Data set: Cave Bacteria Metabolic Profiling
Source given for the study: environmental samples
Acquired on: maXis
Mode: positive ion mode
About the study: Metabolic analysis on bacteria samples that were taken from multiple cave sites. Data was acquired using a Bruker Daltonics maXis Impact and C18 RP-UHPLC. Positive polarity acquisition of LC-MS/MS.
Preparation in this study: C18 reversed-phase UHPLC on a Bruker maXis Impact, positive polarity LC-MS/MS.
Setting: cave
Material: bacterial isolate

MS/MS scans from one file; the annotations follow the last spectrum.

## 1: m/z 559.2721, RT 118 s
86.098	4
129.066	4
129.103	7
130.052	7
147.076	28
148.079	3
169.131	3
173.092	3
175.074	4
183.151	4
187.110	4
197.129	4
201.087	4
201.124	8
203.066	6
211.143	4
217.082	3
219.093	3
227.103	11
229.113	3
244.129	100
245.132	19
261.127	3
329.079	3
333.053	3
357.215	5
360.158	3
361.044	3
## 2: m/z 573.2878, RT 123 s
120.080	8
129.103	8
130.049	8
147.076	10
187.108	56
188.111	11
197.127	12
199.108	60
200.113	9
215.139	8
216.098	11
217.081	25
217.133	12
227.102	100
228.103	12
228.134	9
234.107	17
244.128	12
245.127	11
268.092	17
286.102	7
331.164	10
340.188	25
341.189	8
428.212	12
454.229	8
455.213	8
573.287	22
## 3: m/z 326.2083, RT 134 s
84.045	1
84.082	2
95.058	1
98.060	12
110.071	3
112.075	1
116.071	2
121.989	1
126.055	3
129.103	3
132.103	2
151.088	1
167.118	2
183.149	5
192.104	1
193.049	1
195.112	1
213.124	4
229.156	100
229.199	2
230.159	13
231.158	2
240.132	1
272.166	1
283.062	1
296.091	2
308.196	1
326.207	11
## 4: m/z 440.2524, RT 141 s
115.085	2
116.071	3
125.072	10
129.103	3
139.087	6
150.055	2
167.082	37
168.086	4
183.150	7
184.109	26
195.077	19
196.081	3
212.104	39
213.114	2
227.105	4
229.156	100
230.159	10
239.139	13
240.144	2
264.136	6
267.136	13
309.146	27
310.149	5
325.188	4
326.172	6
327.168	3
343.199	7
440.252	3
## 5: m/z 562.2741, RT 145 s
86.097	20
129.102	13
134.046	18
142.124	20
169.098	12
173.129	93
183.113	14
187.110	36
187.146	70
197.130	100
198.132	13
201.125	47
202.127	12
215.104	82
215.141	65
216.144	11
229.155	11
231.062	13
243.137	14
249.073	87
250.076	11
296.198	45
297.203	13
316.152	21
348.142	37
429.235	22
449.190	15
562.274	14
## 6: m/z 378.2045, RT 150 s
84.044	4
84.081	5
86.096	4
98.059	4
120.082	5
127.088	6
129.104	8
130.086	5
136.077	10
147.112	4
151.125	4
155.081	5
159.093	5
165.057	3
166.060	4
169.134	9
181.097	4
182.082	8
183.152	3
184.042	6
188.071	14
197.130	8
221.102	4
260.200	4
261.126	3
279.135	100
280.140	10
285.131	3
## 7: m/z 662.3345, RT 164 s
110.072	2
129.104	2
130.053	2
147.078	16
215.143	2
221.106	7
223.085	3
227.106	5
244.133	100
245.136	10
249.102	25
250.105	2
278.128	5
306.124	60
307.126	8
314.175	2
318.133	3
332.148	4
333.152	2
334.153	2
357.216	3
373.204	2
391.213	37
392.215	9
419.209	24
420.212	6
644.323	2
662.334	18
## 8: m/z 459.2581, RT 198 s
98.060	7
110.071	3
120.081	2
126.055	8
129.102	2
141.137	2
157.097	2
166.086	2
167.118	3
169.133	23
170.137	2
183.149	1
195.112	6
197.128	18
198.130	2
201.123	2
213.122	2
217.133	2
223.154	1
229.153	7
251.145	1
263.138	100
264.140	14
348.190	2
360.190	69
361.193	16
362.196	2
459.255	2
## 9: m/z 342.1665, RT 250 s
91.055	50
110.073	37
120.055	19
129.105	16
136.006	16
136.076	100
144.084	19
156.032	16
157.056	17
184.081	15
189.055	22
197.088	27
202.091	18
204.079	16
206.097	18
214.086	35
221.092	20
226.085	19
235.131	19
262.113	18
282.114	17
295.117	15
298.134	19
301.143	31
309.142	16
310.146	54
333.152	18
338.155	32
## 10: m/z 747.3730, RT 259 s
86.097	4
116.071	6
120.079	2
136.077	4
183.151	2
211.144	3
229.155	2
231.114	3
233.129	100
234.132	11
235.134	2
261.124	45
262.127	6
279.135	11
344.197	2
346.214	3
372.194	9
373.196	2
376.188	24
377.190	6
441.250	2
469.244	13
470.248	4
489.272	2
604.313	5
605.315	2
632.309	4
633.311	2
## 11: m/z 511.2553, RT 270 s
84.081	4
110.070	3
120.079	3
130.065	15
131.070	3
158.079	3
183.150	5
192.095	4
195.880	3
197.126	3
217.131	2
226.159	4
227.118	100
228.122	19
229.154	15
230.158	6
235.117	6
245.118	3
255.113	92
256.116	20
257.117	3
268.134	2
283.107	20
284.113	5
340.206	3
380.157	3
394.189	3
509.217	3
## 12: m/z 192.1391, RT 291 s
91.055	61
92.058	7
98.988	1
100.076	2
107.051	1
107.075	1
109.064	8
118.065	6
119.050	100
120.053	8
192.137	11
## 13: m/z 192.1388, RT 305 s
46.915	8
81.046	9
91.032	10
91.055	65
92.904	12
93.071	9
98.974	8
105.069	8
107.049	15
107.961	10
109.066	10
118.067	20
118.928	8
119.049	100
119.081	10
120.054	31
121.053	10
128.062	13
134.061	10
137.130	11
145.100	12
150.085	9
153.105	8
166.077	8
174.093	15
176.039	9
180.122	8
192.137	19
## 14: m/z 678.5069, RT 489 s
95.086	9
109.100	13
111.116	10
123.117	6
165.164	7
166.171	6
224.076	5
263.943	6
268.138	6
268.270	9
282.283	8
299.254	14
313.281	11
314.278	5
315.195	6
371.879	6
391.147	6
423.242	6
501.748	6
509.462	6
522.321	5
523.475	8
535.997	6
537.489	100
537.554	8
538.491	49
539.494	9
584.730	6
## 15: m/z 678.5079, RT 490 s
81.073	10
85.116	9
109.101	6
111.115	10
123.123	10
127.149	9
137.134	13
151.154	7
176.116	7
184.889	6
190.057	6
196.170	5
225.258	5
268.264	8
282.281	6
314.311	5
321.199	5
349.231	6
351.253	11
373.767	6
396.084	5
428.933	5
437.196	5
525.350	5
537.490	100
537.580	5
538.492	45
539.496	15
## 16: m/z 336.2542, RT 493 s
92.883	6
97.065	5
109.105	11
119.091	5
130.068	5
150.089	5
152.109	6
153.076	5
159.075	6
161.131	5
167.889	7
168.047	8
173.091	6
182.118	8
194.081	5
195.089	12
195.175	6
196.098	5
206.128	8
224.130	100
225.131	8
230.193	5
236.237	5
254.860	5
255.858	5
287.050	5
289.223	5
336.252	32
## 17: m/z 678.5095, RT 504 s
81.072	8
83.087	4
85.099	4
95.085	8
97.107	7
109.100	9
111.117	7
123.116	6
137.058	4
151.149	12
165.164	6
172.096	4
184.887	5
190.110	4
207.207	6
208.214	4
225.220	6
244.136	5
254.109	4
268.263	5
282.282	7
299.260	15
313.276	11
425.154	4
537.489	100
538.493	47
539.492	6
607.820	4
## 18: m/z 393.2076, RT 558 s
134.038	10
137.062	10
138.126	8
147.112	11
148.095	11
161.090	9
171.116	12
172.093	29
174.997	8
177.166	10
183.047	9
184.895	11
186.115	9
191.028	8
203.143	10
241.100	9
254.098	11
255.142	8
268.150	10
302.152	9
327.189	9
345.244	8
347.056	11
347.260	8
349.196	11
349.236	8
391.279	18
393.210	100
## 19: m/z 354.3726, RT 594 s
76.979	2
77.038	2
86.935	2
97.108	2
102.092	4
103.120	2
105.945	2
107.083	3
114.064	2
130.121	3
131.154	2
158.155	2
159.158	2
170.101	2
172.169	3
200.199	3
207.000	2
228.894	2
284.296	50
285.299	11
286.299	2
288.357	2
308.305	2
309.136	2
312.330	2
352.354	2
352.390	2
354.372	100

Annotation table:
1 (559.2721): C23H39N6O10+; most likely C23H38N6O10 as [M+H]+. No structure assigned. Estimated probability 0.96.
2 (573.2878): C24H41N6O10+; most likely C24H40N6O10 as [M+H]+. No structure assigned. Estimated probability 0.90.
3 (326.2083): C16H28N3O4+; most likely C16H27N3O4 as [M+H]+. No structure assigned. Estimated probability 0.91.
Chance of each structure for C16H27N3O4 [M+H]+: Pro-Ile-Pro, CCC(C)C(NC(=O)C1CCCN1)C(=O)N1CCCC1C(=O)O: 20%; Pro-Pro-Ile, CCC(C)C(NC(=O)C1CCCN1C(=O)C1CCCN1)C(=O)O: 11%; Pro-Leu-Pro, CC(C)CC(NC(=O)C1CCCN1)C(=O)N1CCCC1C(=O)O: 8%; Pro-Pro-Leu, CC(C)CC(NC(=O)C1CCCN1C(=O)C1CCCN1)C(=O)O: 5%; other: 56%
4 (440.2524): C20H34N5O6+; most likely C20H33N5O6 as [M+H]+. No structure assigned. Estimated probability 0.96.
5 (562.2741): C23H40N5O11+; most likely C23H39N5O11 as [M+H]+. No structure assigned. Estimated probability 0.97.
6 (378.2045): C19H28N3O5+; most likely C19H27N3O5 as [M+H]+. No structure assigned. Estimated probability 0.94.
Chance of each structure for C19H27N3O5 [M+H]+: Val-Pro-Tyr, CC(C)C(N)C(=O)N1CCCC1C(=O)NC(Cc1ccc(O)cc1)C(=O)O: 53%; other: 47%
7 (662.3345): C29H44N9O9+; most likely C29H43N9O9 as [M+H]+. No structure assigned. Estimated probability 0.99.
Chance of each structure for C29H43N9O9 [M+H]+: CC(C)CC(NC(=O)CNC(=O)C(Cc1cnc[nH]1)NC(=O)C1CCC(=O)N1)C(=O)N1CCCC1C(=O)NC(CCC(N)=O)C(=O)O (in silico): 12%; CCC(C)C(NC(=O)CNC(=O)C(Cc1cnc[nH]1)NC(=O)C1CCC(=O)N1)C(=O)N1CCCC1C(=O)NC(CCC(N)=O)C(=O)O (in silico): 9%; other: 79%
8 (459.2581): C24H35N4O5+; most likely C24H34N4O5 as [M+H]+. No structure assigned. Likely class: Polypeptides. Estimated probability 1.00.
Chance of each structure for C24H34N4O5 [M+H]+: CC(C)C(N)C(=O)N1CCCC1C(=O)N1CCCC1C(=O)NC(Cc1ccccc1)C(=O)O (in silico): 23%; other: 77%
9 (342.1665): Not annotated.
10 (747.3730): C39H51N6O9+; most likely C39H50N6O9 as [M+H]+. No structure assigned. Estimated probability 0.96.
11 (511.2553): C27H35N4O6+; most likely C27H34N4O6 as [M+H]+. No structure assigned.
12 (192.1391): The ion is C12H18NO+. Estimated probability 1.00.
13 (192.1388): C12H18NO+; most likely C12H17NO as [M+H]+. No structure assigned. Estimated probability 1.00.
Chance of each structure for C12H17NO [M+H]+: DEET, CCN(CC)C(=O)c1cccc(C)c1: 34%; N,N-diethyl-2-methylbenzamide, CCN(CC)C(=O)c1ccccc1C: 3%; other: 63%
14 (678.5069): [M+H]+ of PE 31:0, C36H72NO8P (rule-based lipid annotation).
15 (678.5079): [M+H]+ of PE 31:0, C36H72NO8P (rule-based lipid annotation).
16 (336.2542): The ion is C20H34NO3+.
17 (678.5095): phosphatidylethanolamine; PE 31:0; C36H72NO8P; [M+H]+.
18 (393.2076): No annotation.
19 (354.3726): C23H48NO+; most likely C23H47NO as [M+H]+. No structure assigned. Estimated probability 0.96.
Chance of each structure for C23H47NO [M+H]+: amylamine-C18:0, CCCCCCCCCCCCCCCCCC(=O)NCCCCC: 14%; N-(3-methylbutyl)octadecanamide, CCCCCCCCCCCCCCCCCC(=O)NCCC(C)C: 10%; N-undecyldodecanamide, CCCCCCCCCCCNC(=O)CCCCCCCCCCC: 4%; other: 72%
